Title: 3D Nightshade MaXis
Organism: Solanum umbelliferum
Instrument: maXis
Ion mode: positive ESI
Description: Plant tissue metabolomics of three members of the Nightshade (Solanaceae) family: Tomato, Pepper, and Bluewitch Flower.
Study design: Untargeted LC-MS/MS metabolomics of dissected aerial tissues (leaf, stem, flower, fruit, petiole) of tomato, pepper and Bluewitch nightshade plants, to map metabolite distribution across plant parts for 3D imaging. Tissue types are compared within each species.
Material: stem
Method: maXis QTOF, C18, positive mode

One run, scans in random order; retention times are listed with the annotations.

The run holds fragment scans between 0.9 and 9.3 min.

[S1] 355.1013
117.0334:5[C8H5O+] 135.0416:11 145.0277:12[C9H5O2+] 146.0288:5 163.0376:100[C9H7O3+] 164.0417:6
[M+H]+, C16H18O9, O=C(C=Cc1ccc(O)c(O)c1)OC1CC(O)(C(=O)O)CC(O)C1O, Chlorogenic Acid [level 2] Could also be Cryptochlorogenic acid (O=C(C=Cc1ccc(O)c(O)c1)OC1C(O)CC(O)(C(=O)O)CC1O). It comes off at 115 s.

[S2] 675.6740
109.0981:9 111.1136:9 121.0983:8[C4H13N2O2+] 142.1221:8[C8H16NO+] 149.1317:13[C11H17+] 153.1306:7 163.1496:7 254.2483:10[C16H32NO+] 282.2759:8 303.3055:19[C22H39+] 321.3150:41[C22H41O+] 338.3408:100[C22H44NO+] 339.3452:26 340.3444:10
Ion formula C44H87N2O2+; adduct and structure open. Likely class: Fatty Acyls. It comes off at 515 s.

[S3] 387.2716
178.1192:21[C9H17NNaO+] 179.1232:3 205.1300:100[C10H18N2NaO+] 206.1339:12
Ion formula C20H36N4NaO2+; adduct and structure open. It comes off at 182 s.

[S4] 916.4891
127.0383:10[C6H7O3+] 145.0490:32[C6H9O4+] 149.0943:16 163.0588:22[C6H11O5+] 253.1937:55[C19H25+] 254.1968:11 255.2099:27[C19H27+] 271.2039:20[C19H27O+] 412.3224:10[C27H42NO2+] 898.4774:100[C45H72NO17+ (loss of H2O)] 899.4820:42 900.4908:40 901.4928:18 916.4885:13[C45H74NO18+ (precursor)]
C45H74NO18+; most likely C45H73NO18 as [M+H]+. No structure assigned. It comes off at 171 s.
Ranked candidates for C45H73NO18 [M+H]+: CC1CNC2(OC3CC4C5CC=C6CC(OC7OC(CO)C(OC8OC(CO)C(O)C(O)C8OC8OC(CO)C(O)C(O)C8O)C(O)C7O)CCC6(C)C5CCC4(C)C3C2C)C(O)C1 (in silico), p=11% | CC1CNC2(OC3CC4C5CC=C6CC(OC7OC(CO)C(O)C(OC8OC(CO)C(O)C(O)C8O)C7OC7OC(CO)C(O)C(O)C7O)CCC6(C)C5CCC4(C)C3C2C)C(O)C1 (in silico), p=8% | none of these, p=81%

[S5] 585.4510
119.0847:14[C9H11+] 133.0996:31 145.1007:18[C11H13+] 147.1170:16[C11H15+] 149.1310:16 161.1326:19[C12H17+] 173.1315:16[C13H17+] 187.1492:15[C14H19+] 261.2194:23[C18H29O+] 307.2259:35[C19H31O3+] 335.2583:26[C21H35O3+] 493.4015:17[C34H53O2+ (loss of C3H8O3)] 567.4407:22[C37H59O4+ (loss of H2O)] 585.4497:100[C37H61O5+ (precursor)]
Best ion formula, uncertain: C37H61O5+. It comes off at 508 s.

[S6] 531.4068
104.9998:100[C3H5O2S+] 111.1160:6[C8H15+] 113.1310:6 123.0105:10[C3H7O3S+] 159.0085:5 169.1987:6 177.0200:7[C6H9O4S+] 273.1873:8[C15H29O2S+] 291.1985:6[C15H31O3S+] 345.2094:18[C18H33O4S+] 346.2164:6
C30H59O5S+; most likely C30H58O5S as [M+H]+. No structure assigned. Likely class: Carboxylic acids and derivatives. It comes off at 559 s.
Ranked candidates for C30H58O5S [M+H]+: Didodecyl 3,3'-sulphinylbispropionate, CCCCCCCCCCCCOC(=O)CC[S+]([O-])CCC(=O)OCCCCCCCCCCCC, p=44% | CCCCCCCCCCCCOC(=O)CCSCCC(=O)OCCCCCCC(O)CCCCC, p=4% | CCCCCCCCCCCCOC(=O)CCSCC(O)C(=O)OCCCCCCCCCCCC, p=3% | CCCCCCCCCCCCOC(=O)CCSCCC(=O)OCCCCCCCCCCCCO (in silico), p=3% | none of these, p=46%

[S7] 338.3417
100.0740:21 109.1009:15[C8H13+] 111.0790:17 114.0901:15[C6H12NO+] 128.1052:16 135.1154:34 139.1125:17[C9H15O+] 142.1215:18[C8H16NO+] 149.1309:25 163.1477:20[C12H19+] 198.1836:15[C12H24NO+] 303.3043:39[C22H39+ (loss of H2O + NH3)] 321.3138:57[C22H41O+ (loss of NH3)] 338.3411:100[C22H44NO+ (precursor)]
[M+H]+ of FA 22:1 amide, C22H43NO. It comes off at 513 s.

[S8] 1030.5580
114.0904:6[C6H12NO+] 126.1266:5[C8H16N+] 129.0543:12[C6H9O3+] 147.0647:7[C6H11O4+] 157.1003:6[C12H13+] 163.0593:4[C6H11O5+] 253.1943:25[C19H25+] 254.1978:6 271.2043:5[C19H27O+] 396.3254:7[C27H42NO+] 414.3354:8[C27H44NO2+] 1012.5441:8[C51H82NO19+ (loss of H2O)] 1013.5535:5 1030.5570:100[C51H84NO20+ (precursor)]
C51H84NO20+; most likely C51H83NO20 as [M+H]+. No structure assigned. It comes off at 205 s.

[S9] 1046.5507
126.1285:6[C8H16N+] 129.0538:9[C6H9O3+] 213.1631:7[C16H21+] 392.2925:10[C27H38NO+] 394.3084:6[C27H40NO+] 410.3036:9[C27H40NO2+] 412.3187:11[C27H42NO2+] 430.3296:9[C27H44NO3+] 900.4886:5[C45H74NO17+] 1026.5177:5 1028.5353:5[C51H82NO20+ (loss of H2O)] 1029.5413:8 1046.5519:100[C51H84NO21+ (precursor)]
C51H84NO21+; most likely C51H83NO21 as [M+H]+. No structure assigned. Likely class: Steroids and steroid derivatives. It comes off at 177 s.

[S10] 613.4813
95.0861:17[C7H11+] 131.0841:19[C10H11+] 135.1154:17[C10H15+] 145.1016:19[C11H13+] 147.1175:15[C11H15+] 149.1308:20 161.1300:23 163.1466:16 173.1332:17[C13H17+] 261.2189:26 335.2568:57[C21H35O3+] 337.2741:15[C21H37O3+] 595.4677:24[C39H63O4+ (loss of H2O)] 613.4811:100[C39H65O5+ (precursor)]
C39H65O5+; most likely C39H64O5 as [M+H]+. No structure assigned. It comes off at 498 s.

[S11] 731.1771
163.0381:38[C9H7O3+] 164.0409:6 185.0196:3 215.0510:6[C7H12NaO6+] 359.0698:3 374.0771:5 377.0834:100 378.0857:19 393.0568:4 411.0564:6 429.0688:6
Ion formula C32H36NaO18+; adduct and structure open. It comes off at 125 s.

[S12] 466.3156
157.0995:7 158.0802:14[C7H12NO3+] 159.1158:8[C12H15+] 199.1458:17 209.1311:11[C16H17+] 211.1461:9 213.1635:16[C16H21+] 227.1433:22[C16H19O+] 227.1784:10[C17H23+] 319.2418:27[C24H31+] 337.2512:72[C24H33O+] 338.2547:15 412.2836:100[C26H38NO3+ (loss of 3 H2O)] 413.2885:21
Level 3: C26H43NO6 | [M+H]+ | glycocholic acid or isomer | C12CC(O)C3(C)C(C(C)CCC(=O)NCC(=O)O)CCC3C1C(O)CC1CC(O)CCC12C Alternative with the same formula: glycohyocholic acid (CC(CCC(=O)NCC(=O)O)C1CCC2C3C(O)C(O)C4CC(O)CCC4(C)C3CCC12C). It comes off at 249 s.

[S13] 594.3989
161.1315:8[C12H17+] 253.1931:7[C19H25+] 255.2102:42[C19H27+] 256.2135:10 273.2202:9[C19H29O+] 435.2731:29[C25H39O6+] 436.2762:8 574.3724:15 575.3734:7 576.3889:100[C33H54NO7+ (loss of H2O)] 577.3909:38 578.3911:9 592.3816:5 594.3989:22[C33H56NO8+ (precursor)]
C33H56NO8+; most likely C33H55NO8 as [M+H]+. No structure assigned. It comes off at 172 s.
Ranked candidates for C33H55NO8 [M+H]+: CC1CNC2(OC3CC4C5CCC6CC(OC7OC(CO)C(O)C(O)C7O)CCC6(C)C5CCC4(C)C3C2C)C(O)C1 (in silico), p=18% | none of these, p=82%

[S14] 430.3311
147.1160:3 149.0952:5[C10H13O+] 157.1002:6[C12H13+] 253.1939:21[C19H25+] 254.1975:4 271.2048:43[C19H27O+] 272.2073:6 273.2180:3 383.2926:5[C26H39O2+ (loss of CH5NO)] 412.3203:100[C27H42NO2+ (loss of H2O)] 413.3218:27 414.3298:6 430.3302:23[C27H44NO3+ (precursor)]
Ion formula C27H44NO3+; adduct and structure open. It comes off at 168 s.

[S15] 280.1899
109.0997:3 150.0913:5[C9H12NO+] 152.1076:6[C9H14NO+] 165.0853:4 178.1201:3 195.0874:10 224.1275:83[C12H18NO3+ (loss of C4H8)] 225.1310:14 280.1902:100[C16H26NO3+ (precursor)]
C16H26NO3+; most likely C16H25NO3 as [M+H]+. No structure assigned. It comes off at 347 s.
